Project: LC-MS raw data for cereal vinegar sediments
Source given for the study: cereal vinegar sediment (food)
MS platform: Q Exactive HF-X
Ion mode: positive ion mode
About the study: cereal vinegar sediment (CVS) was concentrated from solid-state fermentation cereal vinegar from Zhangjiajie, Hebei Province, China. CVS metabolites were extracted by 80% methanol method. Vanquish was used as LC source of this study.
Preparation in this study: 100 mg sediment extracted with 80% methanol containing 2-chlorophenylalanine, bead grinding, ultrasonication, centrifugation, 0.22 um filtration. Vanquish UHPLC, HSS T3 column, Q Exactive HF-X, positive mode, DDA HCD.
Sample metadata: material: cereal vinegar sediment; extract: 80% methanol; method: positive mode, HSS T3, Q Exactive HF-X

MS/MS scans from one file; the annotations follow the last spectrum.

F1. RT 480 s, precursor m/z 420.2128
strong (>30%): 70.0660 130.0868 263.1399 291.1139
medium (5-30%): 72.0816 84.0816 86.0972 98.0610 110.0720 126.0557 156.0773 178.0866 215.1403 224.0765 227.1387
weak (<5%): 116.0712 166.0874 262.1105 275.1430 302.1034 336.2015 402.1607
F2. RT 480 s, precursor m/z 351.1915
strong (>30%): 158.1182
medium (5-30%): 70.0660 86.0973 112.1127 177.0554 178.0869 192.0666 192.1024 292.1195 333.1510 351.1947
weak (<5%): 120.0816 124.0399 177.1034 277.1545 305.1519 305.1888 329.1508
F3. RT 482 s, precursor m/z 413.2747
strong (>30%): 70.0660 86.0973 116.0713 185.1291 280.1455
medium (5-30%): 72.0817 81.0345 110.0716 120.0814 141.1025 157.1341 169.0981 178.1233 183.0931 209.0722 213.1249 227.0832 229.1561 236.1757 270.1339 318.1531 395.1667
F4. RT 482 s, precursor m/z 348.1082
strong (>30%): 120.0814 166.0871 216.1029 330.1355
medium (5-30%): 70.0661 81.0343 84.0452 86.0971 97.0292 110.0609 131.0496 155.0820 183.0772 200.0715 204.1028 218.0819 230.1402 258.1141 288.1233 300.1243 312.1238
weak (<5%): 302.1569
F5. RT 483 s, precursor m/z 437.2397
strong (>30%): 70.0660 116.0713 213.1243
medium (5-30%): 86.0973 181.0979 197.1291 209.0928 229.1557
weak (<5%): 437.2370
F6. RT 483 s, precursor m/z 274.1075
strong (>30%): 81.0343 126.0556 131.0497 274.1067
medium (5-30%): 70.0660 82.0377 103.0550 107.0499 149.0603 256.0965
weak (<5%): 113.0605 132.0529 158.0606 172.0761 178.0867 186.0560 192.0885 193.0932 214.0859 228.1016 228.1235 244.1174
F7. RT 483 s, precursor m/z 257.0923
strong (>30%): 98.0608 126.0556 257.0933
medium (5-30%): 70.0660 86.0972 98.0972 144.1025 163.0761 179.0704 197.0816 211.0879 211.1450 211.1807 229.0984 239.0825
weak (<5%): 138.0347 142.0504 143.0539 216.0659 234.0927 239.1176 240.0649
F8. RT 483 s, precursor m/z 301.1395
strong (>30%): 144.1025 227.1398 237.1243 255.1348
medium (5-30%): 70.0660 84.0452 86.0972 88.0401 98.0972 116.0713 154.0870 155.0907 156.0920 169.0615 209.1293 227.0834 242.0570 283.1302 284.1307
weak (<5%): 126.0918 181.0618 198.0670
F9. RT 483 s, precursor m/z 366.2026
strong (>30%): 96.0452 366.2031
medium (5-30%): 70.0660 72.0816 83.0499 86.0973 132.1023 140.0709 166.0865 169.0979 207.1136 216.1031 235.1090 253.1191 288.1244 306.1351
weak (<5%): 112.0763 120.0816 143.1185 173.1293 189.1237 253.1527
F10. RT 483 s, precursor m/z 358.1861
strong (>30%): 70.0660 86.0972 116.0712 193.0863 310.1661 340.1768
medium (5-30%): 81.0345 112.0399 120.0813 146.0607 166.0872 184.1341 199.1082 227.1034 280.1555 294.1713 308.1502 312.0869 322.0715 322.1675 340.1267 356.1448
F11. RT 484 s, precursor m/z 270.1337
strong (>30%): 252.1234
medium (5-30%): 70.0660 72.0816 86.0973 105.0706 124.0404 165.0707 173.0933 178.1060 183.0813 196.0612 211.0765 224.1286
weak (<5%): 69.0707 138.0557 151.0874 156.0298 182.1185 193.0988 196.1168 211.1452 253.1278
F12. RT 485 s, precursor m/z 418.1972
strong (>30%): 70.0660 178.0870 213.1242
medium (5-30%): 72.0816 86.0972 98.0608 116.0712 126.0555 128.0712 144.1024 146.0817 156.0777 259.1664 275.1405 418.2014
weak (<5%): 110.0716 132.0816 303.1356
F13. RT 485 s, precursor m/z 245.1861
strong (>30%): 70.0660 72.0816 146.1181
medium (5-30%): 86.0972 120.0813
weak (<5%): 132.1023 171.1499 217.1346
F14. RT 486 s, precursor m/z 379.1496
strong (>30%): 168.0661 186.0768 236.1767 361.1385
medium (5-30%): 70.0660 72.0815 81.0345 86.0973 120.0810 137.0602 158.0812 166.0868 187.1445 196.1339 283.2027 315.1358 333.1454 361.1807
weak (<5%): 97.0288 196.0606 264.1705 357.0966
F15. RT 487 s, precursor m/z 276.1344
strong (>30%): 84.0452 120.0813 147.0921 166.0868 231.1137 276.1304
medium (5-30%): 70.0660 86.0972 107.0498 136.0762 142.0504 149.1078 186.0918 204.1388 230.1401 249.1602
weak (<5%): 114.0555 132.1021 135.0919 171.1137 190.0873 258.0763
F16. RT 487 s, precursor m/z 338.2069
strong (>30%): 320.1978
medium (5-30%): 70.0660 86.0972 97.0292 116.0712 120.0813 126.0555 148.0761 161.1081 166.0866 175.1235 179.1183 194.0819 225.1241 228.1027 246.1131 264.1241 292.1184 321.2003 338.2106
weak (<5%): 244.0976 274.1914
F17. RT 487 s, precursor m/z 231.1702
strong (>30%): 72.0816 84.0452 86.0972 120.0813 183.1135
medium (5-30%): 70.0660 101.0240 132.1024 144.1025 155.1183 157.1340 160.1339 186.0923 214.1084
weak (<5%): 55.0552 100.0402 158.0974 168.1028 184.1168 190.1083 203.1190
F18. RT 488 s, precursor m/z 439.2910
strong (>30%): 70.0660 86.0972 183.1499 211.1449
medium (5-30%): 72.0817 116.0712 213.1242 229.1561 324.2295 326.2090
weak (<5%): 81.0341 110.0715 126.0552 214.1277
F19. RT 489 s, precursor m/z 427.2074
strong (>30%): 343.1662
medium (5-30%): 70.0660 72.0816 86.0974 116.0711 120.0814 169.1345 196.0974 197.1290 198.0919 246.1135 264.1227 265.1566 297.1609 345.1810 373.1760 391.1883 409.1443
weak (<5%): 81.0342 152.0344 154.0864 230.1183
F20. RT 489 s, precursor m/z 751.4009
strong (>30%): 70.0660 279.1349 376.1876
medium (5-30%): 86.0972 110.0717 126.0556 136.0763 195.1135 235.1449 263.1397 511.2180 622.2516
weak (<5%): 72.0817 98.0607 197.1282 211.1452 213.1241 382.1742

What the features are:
F1 (420.2128): Ion C21H30N3O6+, likely [M+H]+ of C21H29N3O6; structure open.
Peak assignments: 70.0660 C4H8N+; 72.0816 C4H10N+; 84.0816 C5H10N+; 86.0972 C5H12N+; 98.0610 C5H8NO+; 110.0720 C5H8N3+; 116.0712 C5H10NO2+; 126.0557 C6H8NO2+; 130.0868 C6H12NO2+; 156.0773 C6H10N3O2+; 166.0874 C9H12NO2+; 178.0866 C10H12NO2+; 215.1403 C10H19N2O3+; 263.1399 C14H19N2O3+; 291.1139 C18H15N2O2+
F2 (351.1915): Ion C18H27N2O5+, likely [M+H]+ of C18H26N2O5; structure open.
Peak assignments: 70.0660 C4H8N+; 86.0973 C5H12N+; 112.1127 C7H14N+; 158.1182 C8H16NO2+; 177.0554 C10H9O3+; 178.0869 C10H12NO2+; 192.0666 C10H10NO3+; 192.1024 C11H14NO2+; 292.1195 C15H18NO5+; 305.1519 C16H21N2O4+; 351.1947 precursor
F3 (413.2747): Ion C20H37N4O5+, likely [M+H]+ of C20H36N4O5; structure open. Estimated probability 0.92.
Peak assignments: 70.0660 C4H8N+; 72.0817 C4H10N+; 81.0345 C5H5O+; 86.0973 C5H12N+; 110.0716 C5H8N3+; 116.0713 C5H10NO2+; 120.0814 C8H10N+; 141.1025 C7H13N2O+; 157.1341 C8H17N2O+; 169.0981 C8H13N2O2+; 178.1233 C11H16NO+; 183.0931 C12H11N2+; 185.1291 C9H17N2O2+; 209.0722 C13H9N2O+; 213.1249 C10H17N2O3+; 227.0832 C13H11N2O2+; 229.1561 C11H21N2O3+
F4 (348.1082): Ion C17H18NO7+, likely [M+H]+ of C17H17NO7; structure open. Estimated probability 0.83.
Peak assignments: 70.0661 C4H8N+; 81.0343 C5H5O+; 84.0452 C4H6NO+; 86.0971 C5H12N+; 97.0292 C5H5O2+; 110.0609 C6H8NO+; 120.0814 C8H10N+; 131.0496 C9H7O+; 166.0871 C9H12NO2+; 200.0715 C12H10NO2+; 204.1028 C12H14NO2+; 216.1029 C13H14NO2+; 218.0819 C12H12NO3+; 258.1141 C15H16NO3+
F5 (437.2397): Ion C21H33N4O6+, likely [M+H]+ of C21H32N4O6; structure open. Likely class: Polypeptides.
Structure candidates for C21H32N4O6 [M+H]+, most likely first: 0.07 CCC(C)C(NC(=O)C1CCC(=O)N1)C(=O)N1CCCC1C(=O)N1CCCC1C(=O)O (in silico); 0.04 CC(C)CC(NC(=O)C1CCC(=O)N1)C(=O)N1CCCC1C(=O)N1CCCC1C(=O)O (in silico); 0.89 none of these
Peak assignments: 70.0660 C4H8N+; 86.0973 C5H12N+; 116.0713 C5H10NO2+; 181.0979 C9H13N2O2+; 197.1291 C10H17N2O2+; 209.0928 C10H13N2O3+; 213.1243 C10H17N2O3+; 229.1557 C11H21N2O3+; 437.2370 precursor
F6 (274.1075): Unknown.
F7 (257.0923): Composition C14H13N2O3+; not identified further.
Peak assignments: 70.0660 C4H8N+; 98.0608 C5H8NO+; 126.0556 C6H8NO2+; 142.0504 C6H8NO3+; 163.0761 C10H11O2+; 179.0704 C10H11O3+; 211.0879 C13H11N2O+; 216.0659 C12H10NO3+; 229.0984 C13H13N2O2+; 239.0825 C14H11N2O2+; 257.0933 precursor
F8 (301.1395): Ion C13H21N2O6+, likely [M+H]+ of C13H20N2O6; structure open. Estimated probability 0.93.
Peak assignments: 70.0660 C4H8N+; 84.0452 C4H6NO+; 86.0972 C5H12N+; 88.0401 C3H6NO2+; 98.0972 C6H12N+; 116.0713 C5H10NO2+; 126.0918 C7H12NO+; 144.1025 C7H14NO2+; 154.0870 C8H12NO2+; 169.0615 C7H9N2O3+; 181.0618 C8H9N2O3+; 209.1293 C11H17N2O2+; 227.1398 C11H19N2O3+; 237.1243 C12H17N2O3+; 255.1348 C12H19N2O4+; 283.1302 C13H19N2O5+
F9 (366.2026): Tentative composition C18H28N3O5+.
Structure candidates for C18H27N3O5 [M+H]+, most likely first: 0.14 Leu-Ser-Phe, CC(C)CC(N)C(=O)NC(CO)C(=O)NC(Cc1ccccc1)C(=O)O; 0.10 Ser-Phe-Ile, CCC(C)C(NC(=O)C(Cc1ccccc1)NC(=O)C(N)CO)C(=O)O; 0.06 Ile-Ser-Phe, CCC(C)C(N)C(=O)NC(CO)C(=O)NC(Cc1ccccc1)C(=O)O; 0.05 Ser-Phe-Leu, CC(C)CC(NC(=O)C(Cc1ccccc1)NC(=O)C(N)CO)C(=O)O; 0.04 Ala-Tyr-Ile, CCC(C)C(NC(=O)C(Cc1ccc(O)cc1)NC(=O)C(C)N)C(=O)O; 0.61 none of these
Peak assignments: 70.0660 C4H8N+; 72.0816 C4H10N+; 83.0499 C5H7O+; 86.0973 C5H12N+; 96.0452 C5H6NO+; 112.0763 C6H10NO+; 120.0816 C8H10N+; 132.1023 C6H14NO2+; 140.0709 C7H10NO2+; 143.1185 C7H15N2O+; 166.0865 C9H12NO2+; 169.0979 C8H13N2O2+; 173.1293 C8H17N2O2+; 189.1237 C8H17N2O3+; 207.1136 C11H15N2O2+; 216.1031 C13H14NO2+; 235.1090 C12H15N2O3+; 253.1191 C12H17N2O4+; 288.1244 C16H18NO4+; 306.1351 C16H20NO5+; 366.2031 precursor
F10 (358.1861): Tentative composition C17H28NO7+.
Peak assignments: 70.0660 C4H8N+; 81.0345 C5H5O+; 86.0972 C5H12N+; 112.0399 C5H6NO2+; 116.0712 C5H10NO2+; 120.0813 C8H10N+; 146.0607 C9H8NO+; 166.0872 C9H12NO2+; 184.1341 C10H18NO2+; 193.0863 C11H13O3+; 280.1555 C15H22NO4+; 294.1713 C16H24NO4+; 308.1502 C16H22NO5+; 310.1661 C16H24NO5+; 322.1675 C17H24NO5+; 340.1768 C17H26NO6+
F11 (270.1337): Tentative composition C13H20NO5+. Estimated probability 0.81.
Peak assignments: 69.0707 C5H9+; 70.0660 C4H8N+; 72.0816 C4H10N+; 86.0973 C5H12N+; 105.0706 C8H9+; 124.0404 C6H6NO2+; 138.0557 C7H8NO2+; 156.0298 C6H6NO4+; 196.0612 C9H10NO4+; 224.1286 C12H18NO3+; 252.1234 C13H18NO4+
F12 (418.1972): Ion C21H28N3O6+, likely [M+H]+ of C21H27N3O6; structure open. Estimated probability 1.00.
Peak assignments: 70.0660 C4H8N+; 72.0816 C4H10N+; 86.0972 C5H12N+; 98.0608 C5H8NO+; 110.0716 C5H8N3+; 116.0712 C5H10NO2+; 126.0555 C6H8NO2+; 128.0712 C6H10NO2+; 144.1024 C7H14NO2+; 146.0817 C6H12NO3+; 156.0777 C6H10N3O2+; 178.0870 C10H12NO2+; 213.1242 C10H17N2O3+; 259.1664 C12H23N2O4+; 275.1405 C15H19N2O3+; 418.2014 precursor
F13 (245.1861): Ion C12H25N2O3+, likely [M+H]+ of C12H24N2O3; structure open. Estimated probability 0.93.
Peak assignments: 70.0660 C4H8N+; 72.0816 C4H10N+; 86.0972 C5H12N+; 120.0813 C8H10N+; 132.1023 C6H14NO2+; 146.1181 C7H16NO2+; 171.1499 C9H19N2O+
F14 (379.1496): Ion C18H23N2O7+, likely [M+H]+ of C18H22N2O7; structure open. Estimated probability 0.95.
Peak assignments: 70.0660 C4H8N+; 72.0815 C4H10N+; 81.0345 C5H5O+; 86.0973 C5H12N+; 97.0288 C5H5O2+; 120.0810 C8H10N+; 137.0602 C8H9O2+; 158.0812 C7H12NO3+; 166.0868 C9H12NO2+; 168.0661 C8H10NO3+; 186.0768 C8H12NO4+; 196.0606 C9H10NO4+; 196.1339 C11H18NO2+; 315.1358 C17H19N2O4+; 333.1454 C17H21N2O5+
F15 (276.1344): Ion C14H18N3O3+, likely [M+H]+ of C14H17N3O3; structure open. Estimated probability 0.76.
Peak assignments: 70.0660 C4H8N+; 84.0452 C4H6NO+; 86.0972 C5H12N+; 107.0498 C7H7O+; 114.0555 C5H8NO2+; 120.0813 C8H10N+; 135.0919 C8H11N2+; 136.0762 C8H10NO+; 142.0504 C6H8NO3+; 147.0921 C9H11N2+; 149.1078 C9H13N2+; 166.0868 C9H12NO2+; 171.1137 C8H15N2O2+; 186.0918 C12H12NO+; 204.1388 C13H18NO+; 231.1137 C13H15N2O2+
F16 (338.2069): Ion C17H28N3O4+, likely [M+H]+ of C17H27N3O4; structure open. Estimated probability 0.83.
Peak assignments: 70.0660 C4H8N+; 86.0972 C5H12N+; 97.0292 C5H5O2+; 116.0712 C5H10NO2+; 120.0813 C8H10N+; 126.0555 C6H8NO2+; 148.0761 C9H10NO+; 161.1081 C10H13N2+; 166.0866 C9H12NO2+; 175.1235 C11H15N2+; 179.1183 C10H15N2O+; 194.0819 C10H12NO3+; 225.1241 C11H17N2O3+; 228.1027 C14H14NO2+; 246.1131 C14H16NO3+; 264.1241 C14H18NO4+; 320.1978 C17H26N3O3+; 338.2106 precursor
F17 (231.1702): Ion C11H23N2O3+, likely [M+H]+ of C11H22N2O3; structure open.
Structure candidates for C11H22N2O3 [M+H]+, most likely first: 0.06 Valylleucine, CC(C)CC(NC(=O)C(N)C(C)C)C(=O)O; 0.05 Leucylvaline, CC(C)CC(N)C(=O)NC(C(=O)O)C(C)C; 0.89 none of these
Peak assignments: 70.0660 C4H8N+; 72.0816 C4H10N+; 84.0452 C4H6NO+; 86.0972 C5H12N+; 101.0240 C4H5O3+; 120.0813 C8H10N+; 132.1024 C6H14NO2+; 144.1025 C7H14NO2+; 155.1183 C8H15N2O+; 157.1340 C8H17N2O+; 160.1339 C8H18NO2+; 168.1028 C9H14NO2+; 183.1135 C9H15N2O2+
F18 (439.2910): Ion C22H39N4O5+, likely [M+H]+ of C22H38N4O5; structure open. Estimated probability 0.95.
Structure candidates for C22H38N4O5 [M+H]+, most likely first: 0.07 CC(C)CC(N)C(=O)N1CCCC1C(=O)NC(CC(C)C)C(=O)N1CCCC1C(=O)O (in silico); 0.04 CCC(C)C(N)C(=O)N1CCCC1C(=O)NC(CC(C)C)C(=O)N1CCCC1C(=O)O (in silico); 0.03 CCC(C)C(NC(=O)C1CCCN1C(=O)C(N)CC(C)C)C(=O)N1CCCC1C(=O)O (in silico); 0.86 none of these
Peak assignments: 70.0660 C4H8N+; 72.0817 C4H10N+; 86.0972 C5H12N+; 116.0712 C5H10NO2+; 183.1499 C10H19N2O+; 211.1449 C11H19N2O2+; 213.1242 C10H17N2O3+; 229.1561 C11H21N2O3+; 324.2295 C17H30N3O3+; 326.2090 C16H28N3O4+
F19 (427.2074): Ion C20H31N2O8+, likely [M+H]+ of C20H30N2O8; structure open. Likely class: Carboxylic acids and derivatives.
Structure candidates for C20H30N2O8 [M+H]+, most likely first: 0.13 CC(C)C(NC(=O)C(Cc1ccccc1)NCC(=O)C(O)C(O)C(O)CO)C(=O)O (in silico); 0.87 none of these
Peak assignments: 70.0660 C4H8N+; 72.0816 C4H10N+; 81.0342 C5H5O+; 86.0974 C5H12N+; 116.0711 C5H10NO2+; 120.0814 C8H10N+; 152.0344 C7H6NO3+; 154.0864 C8H12NO2+; 169.1345 C9H17N2O+; 196.0974 C10H14NO3+; 197.1290 C10H17N2O2+; 198.0919 C13H12NO+; 230.1183 C14H16NO2+; 246.1135 C14H16NO3+; 265.1566 C14H21N2O3+; 297.1609 C18H21N2O2+; 343.1662 C19H23N2O4+; 373.1760 C20H25N2O5+; 391.1883 C20H27N2O6+
F20 (751.4009): Ion C39H55N6O9+, likely [M+H]+ of C39H54N6O9; structure open. Estimated probability 0.92.
Structure candidates for C39H54N6O9 [M+H]+, most likely first: 0.07 CCC(C)C(NC(=O)C(NC(=O)C(N)Cc1ccc(O)cc1)C(C)C)C(=O)N1CCCC1C(=O)N1CCCC1C(=O)NC(Cc1ccc(O)cc1)C(=O)O (in silico); 0.06 CC(C)CC(NC(=O)C(NC(=O)C(N)Cc1ccc(O)cc1)C(C)C)C(=O)N1CCCC1C(=O)N1CCCC1C(=O)NC(Cc1ccc(O)cc1)C(=O)O (in silico); 0.87 none of these
Peak assignments: 70.0660 C4H8N+; 72.0817 C4H10N+; 86.0972 C5H12N+; 110.0717 C5H8N3+; 126.0556 C6H8NO2+; 136.0763 C8H10NO+; 195.1135 C10H15N2O2+; 235.1449 C13H19N2O2+; 263.1397 C14H19N2O3+; 279.1349 C14H19N2O4+; 376.1876 C19H26N3O5+; 511.2180 C21H31N6O9+; 622.2516 C31H36N5O9+
